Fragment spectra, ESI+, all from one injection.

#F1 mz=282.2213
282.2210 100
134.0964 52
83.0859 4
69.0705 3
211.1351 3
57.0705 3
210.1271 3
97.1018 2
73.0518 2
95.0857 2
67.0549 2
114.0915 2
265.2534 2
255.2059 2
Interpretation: Composition C20H28N+; not identified further. It comes off at 8.3 min.
Candidates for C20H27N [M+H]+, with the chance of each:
- DBDPA, CC(C)(C)c1ccc(Nc2ccc(C(C)(C)C)cc2)cc1: 0.10
- N-phenyl-4-(2,4,4-trimethylpentan-2-yl)aniline, CC(C)(C)CC(C)(C)c1ccc(Nc2ccccc2)cc1: 0.05
- other: 0.85

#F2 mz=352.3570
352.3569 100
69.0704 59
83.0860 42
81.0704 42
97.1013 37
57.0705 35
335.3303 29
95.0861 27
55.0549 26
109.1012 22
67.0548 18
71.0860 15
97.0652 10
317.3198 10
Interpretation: Composition C23H46NO+; not identified further. Class: Fatty Acyls. It comes off at 9.5 min.

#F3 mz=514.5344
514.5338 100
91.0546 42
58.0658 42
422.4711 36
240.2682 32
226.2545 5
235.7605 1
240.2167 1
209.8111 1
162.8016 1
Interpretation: C36H68N+; most likely C36H68N as [M]+. No structure assigned. It comes off at 10.6 min.
Candidates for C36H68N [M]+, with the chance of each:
- benzyl-methyl-di(tetradecyl)azanium, CCCCCCCCCCCCCC[N+](C)(CCCCCCCCCCCCCC)Cc1ccccc1: 0.30
- CCCCCCCCCCCCCCCCCCCCCCCCCCC[N+](C)(C)Cc1ccccc1 (in silico): 0.04
- CCCCCCCCCCCCCCC[N+](C)(CCCCCCCCCCCCC)Cc1ccccc1 (in silico): 0.04
- other: 0.62

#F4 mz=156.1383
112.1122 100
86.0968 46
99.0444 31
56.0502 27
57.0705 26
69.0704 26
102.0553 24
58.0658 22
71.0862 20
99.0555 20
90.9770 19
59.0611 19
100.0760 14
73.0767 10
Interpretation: Composition C9H18NO+; not identified further. It comes off at 12.1 min.

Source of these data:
Acquired on: Q Exactive Plus
Study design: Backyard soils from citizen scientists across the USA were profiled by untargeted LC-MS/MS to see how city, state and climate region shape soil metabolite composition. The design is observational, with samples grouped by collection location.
Sample metadata: state: OK; material: backyard soil; method: C18 reverse phase, positive mode, Q Exactive Plus; setting: city: Binger; extract: methanol/dichloromethane/ethyl acetate/acetonitrile 1:1:1:1
Data set: Universtiy of Oklahoma USA soils 2019
Accession: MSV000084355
